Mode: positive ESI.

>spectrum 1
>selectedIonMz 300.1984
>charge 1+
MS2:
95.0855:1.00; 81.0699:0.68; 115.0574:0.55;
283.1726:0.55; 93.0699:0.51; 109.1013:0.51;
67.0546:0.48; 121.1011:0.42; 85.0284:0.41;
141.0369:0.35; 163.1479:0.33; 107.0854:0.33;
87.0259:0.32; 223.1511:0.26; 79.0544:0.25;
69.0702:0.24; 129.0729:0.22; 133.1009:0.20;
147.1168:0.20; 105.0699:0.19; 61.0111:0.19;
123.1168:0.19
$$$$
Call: Tentative composition C16H30NO2S+. Eluted at 4.7 min.
Peak assignments: 61.0111 = C2H5S+; 67.0546 = C5H7+; 69.0702 = C5H9+; 79.0544 = C6H7+; 81.0699 = C6H9+; 85.0284 = C4H5O2+; 87.0259 = C4H7S+; 93.0699 = C7H9+; 95.0855 = C7H11+; 105.0699 = C8H9+; 107.0854 = C8H11+; 109.1013 = C8H13+; 115.0574 = C6H11S+; 121.1011 = C9H13+; 123.1168 = C9H15+; 129.0729 = C7H13S+; 133.1009 = C10H13+; 141.0369 = C7H9OS+; 147.1168 = C11H15+; 163.1479 = C12H19+; 223.1511 = C14H23S+; 283.1726 = C16H27O2S+

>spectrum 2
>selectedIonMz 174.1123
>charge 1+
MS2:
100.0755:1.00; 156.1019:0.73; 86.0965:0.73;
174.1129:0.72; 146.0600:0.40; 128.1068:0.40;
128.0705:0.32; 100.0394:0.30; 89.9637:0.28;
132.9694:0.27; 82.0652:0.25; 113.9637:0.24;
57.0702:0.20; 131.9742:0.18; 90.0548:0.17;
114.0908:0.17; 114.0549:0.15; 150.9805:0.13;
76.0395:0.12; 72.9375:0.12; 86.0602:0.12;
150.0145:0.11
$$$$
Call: Likely formula C8H15NO3 ([M+H]+, ion C8H16NO3+). Eluted at 4.7 min.
Ranked candidates for C8H15NO3 [M+H]+: N-acetyl-l-leucine, CC(=O)NC(CC(C)C)C(=O)O 15%; N-Acetyl-allo-isoleucine, CCC(C)C(NC(C)=O)C(=O)O 4%; N-acetyl-d-norleucine, CCCCC(NC(C)=O)C(=O)O 4%; other 77%
Peak assignments: 57.0702 = C4H9+; 76.0395 = C2H6NO2+; 82.0652 = C5H8N+; 86.0602 = C4H8NO+; 86.0965 = C5H12N+; 90.0548 = C3H8NO2+; 100.0394 = C4H6NO2+; 100.0755 = C5H10NO+; 114.0549 = C5H8NO2+; 114.0908 = C6H12NO+; 128.0705 = C6H10NO2+; 128.1068 = C7H14NO+; 156.1019 = C8H14NO2+; 174.1129 = precursor

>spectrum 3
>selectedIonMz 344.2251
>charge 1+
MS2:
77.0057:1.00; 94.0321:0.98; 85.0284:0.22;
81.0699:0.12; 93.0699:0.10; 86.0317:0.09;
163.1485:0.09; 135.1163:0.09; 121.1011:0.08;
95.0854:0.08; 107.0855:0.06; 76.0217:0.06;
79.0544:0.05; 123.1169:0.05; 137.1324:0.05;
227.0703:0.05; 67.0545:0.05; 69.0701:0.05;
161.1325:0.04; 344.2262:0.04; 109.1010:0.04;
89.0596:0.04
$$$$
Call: Ion formula C18H34NO3S+; adduct and structure open. Eluted at 4.8 min.
Peak assignments: 67.0545 = C5H7+; 69.0701 = C5H9+; 76.0217 = C2H6NS+; 77.0057 = C2H5OS+; 79.0544 = C6H7+; 81.0699 = C6H9+; 85.0284 = C4H5O2+; 93.0699 = C7H9+; 94.0321 = C2H8NOS+; 95.0854 = C7H11+; 107.0855 = C8H11+; 109.1010 = C8H13+; 121.1011 = C9H13+; 123.1169 = C9H15+; 135.1163 = C10H15+; 137.1324 = C10H17+; 161.1325 = C12H17+; 163.1485 = C12H19+; 344.2262 = precursor

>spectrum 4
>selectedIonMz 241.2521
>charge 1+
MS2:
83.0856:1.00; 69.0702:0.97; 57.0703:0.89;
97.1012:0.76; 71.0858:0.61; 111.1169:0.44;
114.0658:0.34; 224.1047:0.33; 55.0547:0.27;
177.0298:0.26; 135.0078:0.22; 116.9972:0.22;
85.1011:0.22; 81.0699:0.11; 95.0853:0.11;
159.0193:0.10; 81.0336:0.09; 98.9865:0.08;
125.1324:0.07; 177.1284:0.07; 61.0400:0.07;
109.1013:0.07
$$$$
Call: Ion formula C16H33O+; adduct and structure open. Eluted at 4.8 min.
Peak assignments: 55.0547 = C4H7+; 57.0703 = C4H9+; 69.0702 = C5H9+; 71.0858 = C5H11+; 81.0699 = C6H9+; 83.0856 = C6H11+; 85.1011 = C6H13+; 95.0853 = C7H11+; 97.1012 = C7H13+; 109.1013 = C8H13+; 111.1169 = C8H15+; 125.1324 = C9H17+

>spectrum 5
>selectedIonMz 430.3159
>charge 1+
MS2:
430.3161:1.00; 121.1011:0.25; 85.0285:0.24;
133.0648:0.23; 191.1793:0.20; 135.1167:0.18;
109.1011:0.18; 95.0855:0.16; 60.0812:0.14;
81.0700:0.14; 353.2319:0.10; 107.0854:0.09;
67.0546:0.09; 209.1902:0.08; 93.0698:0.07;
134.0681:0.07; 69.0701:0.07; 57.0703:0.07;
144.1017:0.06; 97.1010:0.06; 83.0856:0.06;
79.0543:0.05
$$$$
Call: [M+H]+ of CAR 16:1;O2, C23H43NO6 (rule-based lipid annotation). Eluted at 4.8 min.
Peak assignments: 57.0703 = C4H9+; 60.0812 = C3H10N+; 67.0546 = C5H7+; 69.0701 = C5H9+; 79.0543 = C6H7+; 81.0700 = C6H9+; 83.0856 = C6H11+; 85.0285 = C4H5O2+; 93.0698 = C7H9+; 95.0855 = C7H11+; 97.1010 = C7H13+; 107.0854 = C8H11+; 109.1011 = C8H13+; 121.1011 = C9H13+; 133.0648 = C9H9O+; 135.1167 = C10H15+; 144.1017 = C7H14NO2+; 191.1793 = C14H23+; 209.1902 = C14H25O+; 353.2319 = C20H33O5+; 430.3161 = precursor

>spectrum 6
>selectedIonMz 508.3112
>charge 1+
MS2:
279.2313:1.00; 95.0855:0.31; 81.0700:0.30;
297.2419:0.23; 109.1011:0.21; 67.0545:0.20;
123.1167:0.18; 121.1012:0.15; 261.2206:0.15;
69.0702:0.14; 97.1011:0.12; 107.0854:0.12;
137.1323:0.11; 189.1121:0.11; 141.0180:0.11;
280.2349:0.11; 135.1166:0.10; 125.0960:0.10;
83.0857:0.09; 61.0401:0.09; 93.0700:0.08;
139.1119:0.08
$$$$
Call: Likely formula C24H42O10 ([M+NH4]+, ion C24H46NO10+). Eluted at 4.8 min.
Ranked candidates for C24H42O10 [M+NH4]+: 12-Hydroxy-13-O-glucuronoside-octadec-9Z-enoate, CCCCCC(O)C(CC=CCCCCCCCC(=O)O)OC1OC(C(=O)O)C(O)C(O)C1O 11%; 12-O-Glucuronoside-13-hydroxyoctadec-9Z-enoate, CCCCCC(OC1OC(C(=O)O)C(O)C(O)C1O)C(O)CC=CCCCCCCCC(=O)O 11%; 9-Hydroxy-10-O-glucuronoside-12Z-octadecenoate, CCCCCC=CCC(OC1OC(C(=O)O)C(O)C(O)C1O)C(O)CCCCCCCC(=O)O 6%; 10-Hydroxy-octadec-12Z-enoate-9-glucuronide, CCCCCC=CCC(O)C(CCCCCCCC(=O)O)OC1OC(C(=O)O)C(O)C(O)C1O 4%; other 68%
Peak assignments: 67.0545 = C5H7+; 69.0702 = C5H9+; 81.0700 = C6H9+; 83.0857 = C6H11+; 93.0700 = C7H9+; 95.0855 = C7H11+; 97.1011 = C7H13+; 107.0854 = C8H11+; 109.1011 = C8H13+; 121.1012 = C9H13+; 123.1167 = C9H15+; 125.0960 = C8H13O+; 135.1166 = C10H15+; 137.1323 = C10H17+; 139.1119 = C9H15O+; 141.0180 = C6H5O4+; 189.1121 = C9H17O4+; 261.2206 = C18H29O+; 279.2313 = C18H31O2+; 297.2419 = C18H33O3+

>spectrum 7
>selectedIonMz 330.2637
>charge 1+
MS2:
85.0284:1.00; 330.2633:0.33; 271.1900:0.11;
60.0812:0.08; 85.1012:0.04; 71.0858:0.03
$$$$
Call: [M+H]+ of CAR 11:0, C18H35NO4 (rule-based lipid annotation). Branching and the place of the chain on the backbone are not determined. Eluted at 4.8 min.
Peak assignments: 60.0812 = C3H10N+; 85.0284 = C4H5O2+; 85.1012 = C6H13+; 271.1900 = C15H27O4+; 330.2633 = precursor

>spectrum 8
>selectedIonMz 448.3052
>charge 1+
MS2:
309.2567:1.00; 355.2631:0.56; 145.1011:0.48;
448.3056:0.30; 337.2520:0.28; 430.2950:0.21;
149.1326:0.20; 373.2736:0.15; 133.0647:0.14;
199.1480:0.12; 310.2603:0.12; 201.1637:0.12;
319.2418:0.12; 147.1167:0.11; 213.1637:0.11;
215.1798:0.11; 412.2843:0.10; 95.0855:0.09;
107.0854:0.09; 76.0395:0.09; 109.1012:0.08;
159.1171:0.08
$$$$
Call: Ion formula C26H42NO5+; adduct and structure open. Likely class: Steroids and steroid derivatives. Eluted at 4.8 min.
Peak assignments: 76.0395 = C2H6NO2+; 95.0855 = C7H11+; 107.0854 = C8H11+; 109.1012 = C8H13+; 133.0647 = C9H9O+; 145.1011 = C11H13+; 147.1167 = C11H15+; 149.1326 = C11H17+; 159.1171 = C12H15+; 199.1480 = C15H19+; 201.1637 = C15H21+; 213.1637 = C16H21+; 215.1798 = C16H23+; 309.2567 = C23H33+; 319.2418 = C24H31+; 337.2520 = C24H33O+; 355.2631 = C24H35O2+; 373.2736 = C24H37O3+; 412.2843 = C26H38NO3+; 430.2950 = C26H40NO4+; 448.3056 = precursor

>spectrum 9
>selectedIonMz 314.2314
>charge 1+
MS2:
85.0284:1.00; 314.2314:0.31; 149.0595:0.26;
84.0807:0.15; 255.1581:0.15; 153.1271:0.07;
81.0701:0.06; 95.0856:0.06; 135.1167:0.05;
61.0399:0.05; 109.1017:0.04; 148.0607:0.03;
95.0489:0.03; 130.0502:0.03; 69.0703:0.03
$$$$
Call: Lipid: CAR 10:1 (C17H31NO4, [M+H]+). The chain is known only by its carbons and double bonds. Eluted at 4.8 min.
Peak assignments: 81.0701 = C6H9+; 84.0807 = C5H10N+; 85.0284 = C4H5O2+; 95.0856 = C7H11+; 109.1017 = C8H13+; 135.1167 = C10H15+; 149.0595 = C9H9O2+; 153.1271 = C10H17O+; 255.1581 = C14H23O4+; 314.2314 = precursor

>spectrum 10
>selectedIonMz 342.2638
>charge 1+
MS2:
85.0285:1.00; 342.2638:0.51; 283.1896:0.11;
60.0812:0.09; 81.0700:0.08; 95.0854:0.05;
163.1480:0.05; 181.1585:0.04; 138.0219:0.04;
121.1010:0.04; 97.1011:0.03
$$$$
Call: Level 3: CAR 12:1 | C19H35NO4 | [M+H]+. Eluted at 4.8 min.
Peak assignments: 60.0812 = C3H10N+; 81.0700 = C6H9+; 85.0285 = C4H5O2+; 95.0854 = C7H11+; 163.1480 = C12H19+; 181.1585 = C12H21O+; 283.1896 = C16H27O4+; 342.2638 = precursor

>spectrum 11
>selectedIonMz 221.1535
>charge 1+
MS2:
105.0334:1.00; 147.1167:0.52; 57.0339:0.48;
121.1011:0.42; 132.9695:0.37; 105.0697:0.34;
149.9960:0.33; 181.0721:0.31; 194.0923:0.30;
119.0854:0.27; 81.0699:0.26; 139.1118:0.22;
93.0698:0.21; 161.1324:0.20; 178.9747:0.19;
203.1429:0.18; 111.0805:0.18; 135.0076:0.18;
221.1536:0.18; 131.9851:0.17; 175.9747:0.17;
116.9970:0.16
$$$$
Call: Ion formula C14H21O2+; adduct and structure open. Eluted at 4.9 min.
Peak assignments: 57.0339 = C3H5O+; 81.0699 = C6H9+; 93.0698 = C7H9+; 105.0334 = C7H5O+; 105.0697 = C8H9+; 111.0805 = C7H11O+; 119.0854 = C9H11+; 121.1011 = C9H13+; 139.1118 = C9H15O+; 147.1167 = C11H15+; 161.1324 = C12H17+; 203.1429 = C14H19O+; 221.1536 = precursor

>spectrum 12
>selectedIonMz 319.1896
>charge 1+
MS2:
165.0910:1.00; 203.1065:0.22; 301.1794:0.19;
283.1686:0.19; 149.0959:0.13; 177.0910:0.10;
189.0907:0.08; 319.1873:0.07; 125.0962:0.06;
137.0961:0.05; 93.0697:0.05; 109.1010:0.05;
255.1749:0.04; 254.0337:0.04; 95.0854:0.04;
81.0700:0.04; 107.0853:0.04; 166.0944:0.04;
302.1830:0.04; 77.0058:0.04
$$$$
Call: Ion formula C19H27O4+; adduct and structure open. Eluted at 4.9 min.
Peak assignments: 81.0700 = C6H9+; 93.0697 = C7H9+; 95.0854 = C7H11+; 109.1010 = C8H13+; 125.0962 = C8H13O+; 137.0961 = C9H13O+; 149.0959 = C10H13O+; 165.0910 = C10H13O2+; 177.0910 = C11H13O2+; 189.0907 = C12H13O2+; 203.1065 = C13H15O2+; 255.1749 = C18H23O+; 283.1686 = C19H23O2+; 301.1794 = C19H25O3+; 319.1873 = precursor

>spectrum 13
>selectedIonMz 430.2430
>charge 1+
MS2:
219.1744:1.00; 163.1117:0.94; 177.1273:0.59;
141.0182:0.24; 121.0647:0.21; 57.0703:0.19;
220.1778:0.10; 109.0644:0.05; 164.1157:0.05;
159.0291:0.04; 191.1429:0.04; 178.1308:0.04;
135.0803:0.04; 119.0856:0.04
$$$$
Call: Likely formula C21H32O8 ([M+NH4]+, ion C21H36NO8+). Eluted at 4.9 min.
Peak assignments: 57.0703 = C4H9+; 109.0644 = C7H9O+; 121.0647 = C8H9O+; 141.0182 = C6H5O4+; 159.0291 = C6H7O5+; 163.1117 = C11H15O+; 177.1273 = C12H17O+; 219.1744 = C15H23O+

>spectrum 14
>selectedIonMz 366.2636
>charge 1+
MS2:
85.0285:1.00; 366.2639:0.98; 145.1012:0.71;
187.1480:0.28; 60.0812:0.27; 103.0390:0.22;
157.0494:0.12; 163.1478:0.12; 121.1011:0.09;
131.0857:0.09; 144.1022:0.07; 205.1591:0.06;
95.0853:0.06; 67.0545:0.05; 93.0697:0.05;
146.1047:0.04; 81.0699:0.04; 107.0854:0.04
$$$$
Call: [M+H]+ of CAR 14:3, C21H35NO4 (rule-based lipid annotation). Eluted at 4.9 min.
Peak assignments: 60.0812 = C3H10N+; 67.0545 = C5H7+; 85.0285 = C4H5O2+; 93.0697 = C7H9+; 95.0853 = C7H11+; 103.0390 = C4H7O3+; 121.1011 = C9H13+; 131.0857 = C10H11+; 144.1022 = C7H14NO2+; 145.1012 = C11H13+; 157.0494 = C7H9O4+; 163.1478 = C12H19+; 187.1480 = C14H19+; 205.1591 = C14H21O+; 366.2639 = precursor

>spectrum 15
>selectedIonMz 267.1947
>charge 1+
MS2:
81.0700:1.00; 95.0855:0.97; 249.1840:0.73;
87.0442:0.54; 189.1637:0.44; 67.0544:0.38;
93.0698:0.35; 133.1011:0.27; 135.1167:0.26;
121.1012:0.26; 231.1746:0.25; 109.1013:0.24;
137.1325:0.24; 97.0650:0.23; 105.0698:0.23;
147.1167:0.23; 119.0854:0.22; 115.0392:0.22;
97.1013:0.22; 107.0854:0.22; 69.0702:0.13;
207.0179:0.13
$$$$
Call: Ion formula C16H27O3+; adduct and structure open. Eluted at 4.9 min.
Peak assignments: 67.0544 = C5H7+; 69.0702 = C5H9+; 81.0700 = C6H9+; 87.0442 = C4H7O2+; 93.0698 = C7H9+; 95.0855 = C7H11+; 97.0650 = C6H9O+; 97.1013 = C7H13+; 105.0698 = C8H9+; 107.0854 = C8H11+; 109.1013 = C8H13+; 115.0392 = C5H7O3+; 119.0854 = C9H11+; 121.1012 = C9H13+; 133.1011 = C10H13+; 135.1167 = C10H15+; 137.1325 = C10H17+; 147.1167 = C11H15+; 189.1637 = C14H21+; 231.1746 = C16H23O+; 249.1840 = C16H25O2+

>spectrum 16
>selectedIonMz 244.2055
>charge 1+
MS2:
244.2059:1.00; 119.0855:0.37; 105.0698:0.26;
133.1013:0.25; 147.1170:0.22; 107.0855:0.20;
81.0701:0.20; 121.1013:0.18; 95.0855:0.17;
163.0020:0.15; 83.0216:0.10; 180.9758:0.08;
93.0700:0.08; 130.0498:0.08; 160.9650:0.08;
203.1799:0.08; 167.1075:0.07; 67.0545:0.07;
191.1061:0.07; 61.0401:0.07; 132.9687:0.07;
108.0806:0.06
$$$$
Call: Ion formula C17H26N+; adduct and structure open. Eluted at 4.9 min.
Peak assignments: 67.0545 = C5H7+; 81.0701 = C6H9+; 93.0700 = C7H9+; 95.0855 = C7H11+; 105.0698 = C8H9+; 107.0855 = C8H11+; 108.0806 = C7H10N+; 119.0855 = C9H11+; 121.1013 = C9H13+; 133.1013 = C10H13+; 147.1170 = C11H15+; 203.1799 = C15H23+; 244.2059 = precursor

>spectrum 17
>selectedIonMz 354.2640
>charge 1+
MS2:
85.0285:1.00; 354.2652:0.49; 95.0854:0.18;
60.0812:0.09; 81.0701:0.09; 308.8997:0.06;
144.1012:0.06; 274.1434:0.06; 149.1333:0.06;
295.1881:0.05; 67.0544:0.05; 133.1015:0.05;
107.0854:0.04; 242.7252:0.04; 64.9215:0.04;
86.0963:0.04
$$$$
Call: Lipid: CAR 13:2 (C20H35NO4, [M+H]+). Eluted at 5.0 min.
Peak assignments: 60.0812 = C3H10N+; 67.0544 = C5H7+; 81.0701 = C6H9+; 85.0285 = C4H5O2+; 95.0854 = C7H11+; 107.0854 = C8H11+; 133.1015 = C10H13+; 144.1012 = C7H14NO2+; 149.1333 = C11H17+; 354.2652 = precursor

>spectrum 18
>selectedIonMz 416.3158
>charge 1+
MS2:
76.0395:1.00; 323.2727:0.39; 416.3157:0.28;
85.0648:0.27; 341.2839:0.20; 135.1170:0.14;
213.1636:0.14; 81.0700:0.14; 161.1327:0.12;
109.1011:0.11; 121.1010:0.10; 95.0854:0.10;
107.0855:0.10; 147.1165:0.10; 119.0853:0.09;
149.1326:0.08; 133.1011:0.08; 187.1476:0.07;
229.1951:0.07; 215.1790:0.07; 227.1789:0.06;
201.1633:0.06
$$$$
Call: Ion formula C26H42NO3+; adduct and structure open. Eluted at 5.0 min.
Peak assignments: 76.0395 = C2H6NO2+; 81.0700 = C6H9+; 85.0648 = C5H9O+; 95.0854 = C7H11+; 107.0855 = C8H11+; 109.1011 = C8H13+; 119.0853 = C9H11+; 121.1010 = C9H13+; 133.1011 = C10H13+; 135.1170 = C10H15+; 147.1165 = C11H15+; 149.1326 = C11H17+; 161.1327 = C12H17+; 187.1476 = C14H19+; 201.1633 = C15H21+; 213.1636 = C16H21+; 215.1790 = C16H23+; 227.1789 = C17H23+; 229.1951 = C17H25+; 323.2727 = C24H35+; 341.2839 = C24H37O+; 416.3157 = precursor

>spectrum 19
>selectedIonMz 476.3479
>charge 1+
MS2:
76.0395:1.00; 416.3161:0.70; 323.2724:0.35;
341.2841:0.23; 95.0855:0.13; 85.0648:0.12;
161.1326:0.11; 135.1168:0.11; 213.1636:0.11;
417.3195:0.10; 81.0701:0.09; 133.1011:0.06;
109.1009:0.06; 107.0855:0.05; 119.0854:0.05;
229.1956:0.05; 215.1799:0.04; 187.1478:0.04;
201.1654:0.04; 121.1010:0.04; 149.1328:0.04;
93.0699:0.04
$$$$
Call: Likely formula C27H45N3O4 ([M+H]+, ion C27H46N3O4+). Eluted at 5.0 min.
Ranked candidates for C27H45N3O4 [M+H]+: CC(CCC(=O)NCC(=O)O)C1CCC2C3CCC4CC(NC(N)=O)CCC4(C)C3CCC12C (in silico) 15%; other 85%
Peak assignments: 76.0395 = C2H6NO2+; 81.0701 = C6H9+; 85.0648 = C5H9O+; 95.0855 = C7H11+; 107.0855 = C8H11+; 109.1009 = C8H13+; 119.0854 = C9H11+; 133.1011 = C10H13+; 135.1168 = C10H15+; 161.1326 = C12H17+; 187.1478 = C14H19+; 213.1636 = C16H21+; 215.1799 = C16H23+; 229.1956 = C17H25+; 323.2724 = C24H35+; 341.2841 = C24H37O+; 416.3161 = C26H42NO3+

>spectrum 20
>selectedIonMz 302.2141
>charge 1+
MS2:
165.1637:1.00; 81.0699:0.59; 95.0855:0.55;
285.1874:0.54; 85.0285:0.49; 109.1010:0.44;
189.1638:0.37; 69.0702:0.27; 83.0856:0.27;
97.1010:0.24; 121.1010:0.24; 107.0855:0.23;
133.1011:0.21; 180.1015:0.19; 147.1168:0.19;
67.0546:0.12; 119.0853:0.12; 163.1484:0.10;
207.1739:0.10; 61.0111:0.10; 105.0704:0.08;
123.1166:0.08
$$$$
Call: Tentative composition C16H32NO2S+. Eluted at 5.0 min.
Peak assignments: 61.0111 = C2H5S+; 67.0546 = C5H7+; 69.0702 = C5H9+; 81.0699 = C6H9+; 83.0856 = C6H11+; 85.0285 = C4H5O2+; 95.0855 = C7H11+; 97.1010 = C7H13+; 105.0704 = C8H9+; 107.0855 = C8H11+; 109.1010 = C8H13+; 119.0853 = C9H11+; 121.1010 = C9H13+; 123.1166 = C9H15+; 133.1011 = C10H13+; 147.1168 = C11H15+; 163.1484 = C12H19+; 165.1637 = C12H21+; 189.1638 = C14H21+; 207.1739 = C14H23O+; 285.1874 = C16H29O2S+

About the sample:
Organism or sample type: Homo sapiens
Acquired on: Q Exactive
Sample metadata: material: urine; clinical group: no diabetes, overweight; method: C18 RP-UHPLC, positive mode, Q Exactive
Data set: IIN - Seed Urine Data
